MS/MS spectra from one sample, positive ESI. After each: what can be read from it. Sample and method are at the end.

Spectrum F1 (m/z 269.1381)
SMALL, <15%: 107.0492 [C7H7O+] 158.0718 [C11H10O+•] 145.0634 [C10H9O+] 129.0694 [C10H9+] 117.0699 [C9H9+] 153.0173 [C7H5O4+] 144.0932 [C11H12+•] 79.0532 [C6H7+] 135.1160 [C10H15+] 97.0651 [C6H9O+] 164.1138 130.0762 215.1063 [C14H15O2+] | LARGE, >15%: 163.1112 [C11H15O+] 145.1008 [C11H13+] 105.0696 [C8H9+] 173.0948 [C12H13O+] 159.1165 [C12H15+] 187.1122 121.0645 [C8H9O+] 93.0693 [C7H9+] 107.0851 [C8H11+] 131.0847 [C10H11+] 91.0540 [C7H7+] 109.0641 [C7H9O+] 119.0492 [C8H7O+] 169.1004 [C13H13+] 197.0953 [C14H13O+]
Result: C14H21O5+; most likely C14H20O5 as [M+H]+. No structure assigned. Eluted at 4.1 min.

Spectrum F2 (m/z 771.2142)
SMALL, <15%: 177.0543 [C10H9O3+] | LARGE, >15%: 301.0705 [C16H13O6+] 302.0738
Result: Composition C37H39O18+; not identified further. Likely class: Flavonoids. Eluted at 4.5 min.

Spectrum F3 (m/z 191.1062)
SMALL, <15%: 132.0544 133.0998 [C10H13+] 79.0537 [C6H7+] 146.1031 133.0288 [C8H5O2+] 144.0594 119.0832 155.0571 145.0667 175.1438 155.0895 118.0727 134.1085 | LARGE, >15%: 135.0431 [C8H7O2+] 145.1007 [C11H13+] 117.0694 [C9H9+] 105.0695 [C8H9+] 91.0539 [C7H7+] 107.0483 [C7H7O+] 130.0765 [C10H10+•] 131.0496 [C9H7O+] 103.0537 [C8H7+] 129.0687 [C10H9+] 115.0516 143.0857 [C11H11+] 116.0625 [C9H8+•] 128.0623 [C10H8+•] 77.0375 [C6H5+]
Result: Composition C12H15O2+; not identified further. Eluted at 3.9 min.

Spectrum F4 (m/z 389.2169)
SMALL, <15%: 151.1104 [C10H15O+] 119.0848 [C9H11+] 149.1310 [C11H17+] 167.1070 [C10H15O2+] 135.1167 [C10H15+] 123.0796 [C8H11O+] 174.1354 210.1584 167.1422 [C11H19O+] 192.1474 | LARGE, >15%: 133.1007 [C10H13+] 209.1533 [C13H21O2+] 147.1161 [C11H15+] 191.1424 [C13H19O+] 109.0644 [C7H9O+] 173.1320 [C13H17+] 153.0906 [C9H13O2+] 227.1643 [C13H23O3+] 163.1478 [C12H19+] 121.1004 [C9H13+] 97.0649 [C6H9O+] 135.0799 [C9H11O+] 107.0851 [C8H11+] 131.0854 [C10H11+] 109.1000 [C8H13+] 137.0956 [C9H13O+] 105.0690 [C8H9+] 95.0498 [C6H7O+]
Result: C19H33O8+; most likely C19H32O8 as [M+H]+. No structure assigned. Eluted at 3.3 min.

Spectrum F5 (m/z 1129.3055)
SMALL, <15%: 433.1136 566.1586 | LARGE, >15%: 271.0599 [C15H11O5+] 565.1547 272.0634
Result: Composition C52H57O28+; not identified further. Eluted at 4.1 min.
Ranked candidates for C26H28O14 [2M+H]+: Apiin, O=c1cc(-c2ccc(O)cc2)oc2cc(OC3OC(CO)C(O)C(O)C3OC3OCC(O)(CO)C3O)cc(O)c12, p=0.17; something else, p=0.83

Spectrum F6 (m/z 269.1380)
SMALL, <15%: 164.1142 123.1165 [C9H15+] 123.0802 [C8H11O+] 81.0696 [C6H9+] 107.0470 121.1001 [C9H13+] 109.0650 [C7H9O+] 95.0868 135.0804 [C9H11O+] 158.0719 133.1006 [C10H13+] 169.1027 159.0789 95.0498 | LARGE, >15%: 163.1113 [C11H15O+] 145.1013 [C11H13+] 105.0692 [C8H9+] 147.1166 [C11H15+] 165.1274 [C11H17O+] 121.0645 [C8H9O+] 173.0968 187.1096 107.0852 [C8H11+] 93.0698 [C7H9+] 91.0544 [C7H7+] 159.1173 131.0845 [C10H11+] 119.0854 [C9H11+]
Result: C14H21O5+; most likely C14H20O5 as [M+H]+. No structure assigned. Eluted at 4.1 min.

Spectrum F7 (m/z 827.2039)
SMALL, <15%: 519.1130 [C24H23O13+] 291.0864 [C15H15O6+] | LARGE, >15%: 271.0598 [C15H11O5+] 177.0542 [C10H9O3+] 272.0635
Result: Composition C39H39O20+; not identified further. Eluted at 4.6 min.

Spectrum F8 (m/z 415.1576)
SMALL, <15%: 355.1364 149.0955 [C10H13O+] 271.1164 [C13H19O6+] 347.0951 283.0781 [C11H16NaO7+] 305.0901 109.0638 [C7H9O+] 121.0644 [C8H9O+] 167.1044 [C8H16NaO2+] 287.0769 127.0378 [C6H7O3+] 354.1596 185.0422 [C6H10NaO5+] 285.0936 [C11H18NaO7+] 413.2141 397.1498 348.0977 413.1751 346.0801 371.1668 [C16H28NaO8+] 121.1014 [C9H13+] 412.1936 135.1163 [C10H15+] 91.0527 151.1118 [C10H15O+] | LARGE, >15%: 415.1569 [C17H28NaO10+ (precursor)] 353.1562 [C16H26NaO7+] 345.0789 [C12H18NaO10+]
Result: C17H28NaO10+; most likely C17H28O10 as [M+Na]+. No structure assigned. Eluted at 3.7 min.
Ranked candidates for C17H28O10 [M+Na]+: CC(C)=CCOC1OC(COC(=O)CC(C)(O)CC(=O)O)C(O)C(O)C1O (in silico), p=0.06; C=CC(C)(C)OC1OC(COC(=O)CC(C)(O)CC(=O)O)C(O)C(O)C1O (in silico), p=0.05; something else, p=0.89

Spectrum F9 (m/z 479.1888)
SMALL, <15%: 231.1355 [C13H20NaO2+] 271.0435 [C11H11O8+] 394.1892 375.1774 417.1885 [C21H30NaO7+] 133.1008 [C10H13+] 245.0621 [C8H14NaO7+] 409.1528 437.2022 198.1134 227.0506 216.1237 | LARGE, >15%: 479.1890 435.1993 [C21H32NaO8+] 393.1879 [C19H30NaO7+] 289.0517 [C9H14NaO9+] 436.2029
Result: C22H32NaO10+; most likely C22H32O10 as [M+Na]+. No structure assigned. Eluted at 4.2 min.
Ranked candidates for C22H32O10 [M+Na]+: CC1=CC(=O)CC(C)(C)C1C=CC(C)OC1OC(COC(=O)CC(=O)O)C(O)C(O)C1O (in silico), p=0.19; something else, p=0.81

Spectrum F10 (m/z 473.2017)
LARGE, >15%: 209.1533 [C13H21O2+] 207.1382 [C13H19O2+] 123.0801 [C8H11O+] 149.0959 [C10H13O+] 153.0900 [C9H13O2+] 133.1004 [C10H13+] 191.1423 [C13H19O+] 147.1162 [C11H15+] 95.0845 [C7H11+] 163.1116 [C11H15O+] 227.1621 173.1326 [C13H17+] 127.0383 [C6H7O3+] 223.0593 [C11H11O5+] 189.1268 [C13H17O+] 145.1003 [C11H13+] 135.1168 [C10H15+] 165.1265 [C11H17O+] 137.0948 [C9H13O+] 85.0284 [C4H5O2+] 209.1181 191.1053 [C12H15O2+] 121.1010 [C9H13+] 159.0292 [C6H7O5+] 95.0486 [C6H7O+] 109.0644 [C7H9O+] 119.0849 [C9H11+] 97.0275 [C5H5O2+]
Result: Precursor ion composition C22H33O11+; no structure assigned. Eluted at 3.6 min.

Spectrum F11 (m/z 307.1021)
SMALL, <15%: 97.0286 [C5H5O2+] 145.0485 [C6H9O4+] 98.9740 81.0335 [C5H5O+] 123.0415 128.0422 93.0685 169.0618 305.1375 134.9901 71.0490 [C4H7O+] 173.0957 | LARGE, >15%: 99.0439 [C5H7O2+] 127.0385 [C6H7O3+] 85.0284 [C4H5O2+] 103.0380 [C4H7O3+] 109.0274 [C6H5O2+]
Result: Composition C12H19O9+; not identified further. Eluted at 3.8 min.
Ranked candidates: CC(O)(CC(=O)O)CC(=O)OCC1OC(O)C(O)C(O)C1O as [M+H-H2O]+, p=0.30; OCC1=CC(O)C(O)C(OC2C(CO)OC(O)C(O)C2O)O1 as [M+H-H2O]+, p=0.04; CC(=O)OCC1OC(OC2COC(=O)C2)C(O)C(O)C1O as [M+H]+ (in silico), p=0.04; something else, p=0.62

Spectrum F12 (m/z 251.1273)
SMALL, <15%: 130.0765 [C10H10+•] 117.0695 [C9H9+] 107.0494 [C7H7O+] 121.0631 187.1114 [C13H15O+] 107.0857 [C8H11+] 148.0871 169.1003 [C13H13+] 147.1168 [C11H15+] 143.0855 [C11H11+] 131.0840 91.0528 119.0856 [C9H11+] 93.0705 [C7H9+] 159.0798 [C11H11O+] 215.1098 79.0543 [C6H7+] 135.1182 164.1146 128.0622 97.0646 [C6H9O+] 145.0646 [C10H9O+] 121.0992 | LARGE, >15%: 163.1111 [C11H15O+] 145.1009 [C11H13+] 105.0700 [C8H9+] 159.1173 173.0965 [C12H13O+]
Result: C14H19O4+; most likely C14H18O4 as [M+H]+. No structure assigned. Eluted at 4.1 min.

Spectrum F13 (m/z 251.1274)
SMALL, <15%: 143.0856 [C11H11+] | LARGE, >15%: 145.1013 [C11H13+] 163.1112 [C11H15O+] 159.1168 [C12H15+] 105.0697 [C8H9+] 121.0643 [C8H9O+] 187.1117 [C13H15O+] 93.0698 [C7H9+] 131.0849 [C10H11+] 91.0536 [C7H7+] 109.0648 [C7H9O+] 79.0545 [C6H7+] 169.1013 [C13H13+] 158.0718 [C11H10O+•] 173.0965 [C12H13O+] 107.0470 81.0701 [C6H9+] 130.0764 [C10H10+•] 117.0688 [C9H9+] 119.0860 [C9H11+] 95.0481 [C6H7O+] 137.0605 144.0931 [C11H12+•] 129.0704 [C10H9+] 107.0852 [C8H11+] 215.1059 [C14H15O2+] 182.0703 159.0772
Result: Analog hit: 3a-hydroxy-3,5a,9-trimethyl-3,4,5,6,7,9b-hexahydrobenzo[g][1]benzofuran-2,8-dione | CC1=C2C3OC(=O)C(C)C3(O)CCC2(C)CCC1=O | [M+H]+ | delta -14.0157 | -CH2. (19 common, 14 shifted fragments) Likely C14H18O4, observed as [M+H]+. The formula is firmer than the structure. Eluted at 4.1 min.

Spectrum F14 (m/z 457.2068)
SMALL, <15%: 135.0798 [C9H11O+] 134.1041 107.0852 [C8H11+] 173.1319 [C13H17+] 121.1007 [C9H13+] 209.1535 [C13H21O2+] 138.0989 192.1463 | LARGE, >15%: 133.1006 [C10H13+] 137.0955 [C9H13O+] 191.1426 [C13H19O+] 149.1320 [C11H17+]
Result: Composition C22H33O10+; not identified further. Likely class: Fatty Acyls. Eluted at 4.2 min.

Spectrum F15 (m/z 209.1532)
SMALL, <15%: 158.1066 97.1011 [C7H13+] 143.0836 106.0728 | LARGE, >15%: 109.0646 [C7H9O+] 83.0488 [C5H7O+] 107.0853 [C8H11+] 111.0799 [C7H11O+] 167.1429 [C11H19O+] 133.1007 [C10H13+] 81.0701 [C6H9+] 105.0697 [C8H9+] 95.0490 [C6H7O+] 151.1118 [C10H15O+] 83.0862 [C6H11+] 91.0540 [C7H7+] 109.1003 [C8H13+] 79.0538 [C6H7+] 121.1002 [C9H13+] 93.0695 [C7H9+] 125.0961 [C8H13O+] 123.1172 [C9H15+] 119.0852 [C9H11+] 97.0644 [C6H9O+] 131.0840 95.0849 [C7H11+] 149.1328 [C11H17+] 112.0864
Result: Composition C13H21O2+; not identified further. Eluted at 3.3 min.

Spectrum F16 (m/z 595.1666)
SMALL, <15%: 410.0961 361.0726 338.0757 440.1081 463.1031 499.1253 | LARGE, >15%: 325.0705 [C18H13O6+] 379.0810 337.0708 [C19H13O6+] 457.1122 [C23H21O10+] 409.0923 439.1028 355.0812 [C19H15O7+] 391.0820 421.0917 427.1017 [C22H19O9+] 403.0825 349.0714 307.0599 [C18H11O5+] 295.0590 [C17H11O5+] 481.1118 [C25H21O10+] 541.1339 [C27H25O12+] 380.0846 475.1185 326.0738 458.1162 523.1230 [C27H23O11+] 559.1455
Result: Level 2: Vicenin 2 | C27H30O15 | [M+H]+ | O=c1cc(-c2ccc(O)cc2)oc2c(C3OC(CO)C(O)C(O)C3O)c(O)c(C3OC(CO)C(O)C(O)C3O)c(O)c12 The isomer 5,7-dihydroxy-3-(4-hydroxyphenyl)-6,8-bis[3,4,5-trihydroxy-6-(hydroxymethyl)oxan-2-yl]chromen-4-one (O=c1c(-c2ccc(O)cc2)coc2c(C3OC(CO)C(O)C(O)C3O)c(O)c(C3OC(CO)C(O)C(O)C3O)c(O)c12) fits about as well. Eluted at 3.4 min.

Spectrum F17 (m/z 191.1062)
SMALL, <15%: 116.0608 [C9H8+•] 143.0851 [C11H11+] 128.0616 [C10H8+•] 79.0541 [C6H7+] 146.1038 155.0841 [C12H11+] 132.0564 136.0472 77.0385 [C6H5+] 118.0729 133.0281 [C8H5O2+] 131.0835 155.0605 144.0560 | LARGE, >15%: 135.0435 [C8H7O2+] 145.1008 [C11H13+] 117.0692 [C9H9+] 91.0538 [C7H7+] 130.0770 [C10H10+•] 131.0487 [C9H7O+] 105.0693 [C8H9+] 115.0538 [C9H7+] 103.0542 [C8H7+] 129.0692 [C10H9+] 107.0487 [C7H7O+]
Result: Composition C12H15O2+; not identified further. Eluted at 4.4 min.

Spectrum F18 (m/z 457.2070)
SMALL, <15%: 135.0800 [C9H11O+] 134.1041 107.0851 [C8H11+] 173.1324 [C13H17+] 121.1009 [C9H13+] 138.0991 192.1460 163.1475 [C12H19+] | LARGE, >15%: 133.1007 [C10H13+] 137.0956 [C9H13O+] 191.1426 [C13H19O+] 149.1321 [C11H17+]
Result: Composition C22H33O10+; not identified further. Eluted at 4.2 min.

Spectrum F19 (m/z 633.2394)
SMALL, <15%: 133.0644 [C9H9O+] 192.1456 149.1315 [C11H17+] 287.1396 107.0852 [C8H11+] 173.1315 [C13H17+] 189.1267 [C13H17O+] 135.0787 121.1012 [C9H13+] 134.1050 269.1292 127.0377 [C6H7O3+] 165.1273 [C11H17O+] 315.1307 331.1266 | LARGE, >15%: 191.1425 [C13H19O+] 133.1005 [C10H13+] 137.0954 [C9H13O+] 209.1535 [C13H21O2+]
Result: Composition C28H41O16+; not identified further. Eluted at 4.0 min.

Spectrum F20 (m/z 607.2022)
SMALL, <15%: 132.0505 133.0642 [C9H9O+] 103.0547 [C8H7+] 127.0369 145.0502 605.2298 | LARGE, >15%: 131.0488 [C9H7O+] 163.0755 [C10H11O2+] 287.0536 [C15H11O6+] 161.0592 [C10H9O2+] 449.1077 [C21H21O11+]
Result: Composition C29H35O14+; not identified further. Eluted at 3.6 min.

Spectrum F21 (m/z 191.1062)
SMALL, <15%: 143.0850 [C11H11+] 107.0483 [C7H7O+] 129.0691 [C10H9+] 116.0606 119.0860 [C9H11+] 79.0537 [C6H7+] 131.0838 133.1008 [C10H13+] 153.0698 136.0460 155.0857 [C12H11+] 146.1035 132.0547 133.0290 118.0739 105.0465 106.0725 145.0635 [C10H9O+] | LARGE, >15%: 135.0436 [C8H7O2+] 145.1007 [C11H13+] 91.0539 [C7H7+] 117.0692 [C9H9+] 105.0694 [C8H9+] 103.0536 [C8H7+] 130.0773 [C10H10+•] 115.0552 131.0492 [C9H7O+] 128.0619 [C10H8+•]
Result: Butylphthalide, CCCCC1OC(=O)c2ccccc21 or a close isomer (C12H14O2, [M+H]+). Eluted at 4.2 min.
Ranked candidates for C12H14O2 [M+H]+: Butylphthalide, CCCCC1OC(=O)c2ccccc21, p=0.42; something else, p=0.58

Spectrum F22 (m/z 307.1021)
SMALL, <15%: 145.0492 [C6H9O4+] 97.0279 [C5H5O2+] 128.0414 109.0626 123.0819 86.0959 287.1080 201.0100 | LARGE, >15%: 127.0382 [C6H7O3+] 99.0440 [C5H7O2+] 103.0380 [C4H7O3+] 85.0282 [C4H5O2+] 109.0282 [C6H5O2+] 81.0332 [C5H5O+]
Result: Composition C12H19O9+; not identified further. Eluted at 3.7 min.

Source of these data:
Species named by the depositors: Homo sapiens
Mass spectrometer: maXis
Preparation in this study: Ethanol extraction of food, fecal and plasma samples; C18 reversed-phase UHPLC, positive polarity, Bruker maXis Impact qTOF LC-MS/MS.
Study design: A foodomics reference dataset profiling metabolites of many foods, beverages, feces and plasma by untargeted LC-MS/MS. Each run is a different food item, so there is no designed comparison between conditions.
Extract: ethanol
Method: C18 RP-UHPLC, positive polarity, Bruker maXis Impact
Material: celery
Title: CIAO C18-LC-MS/MS Positive Polarity
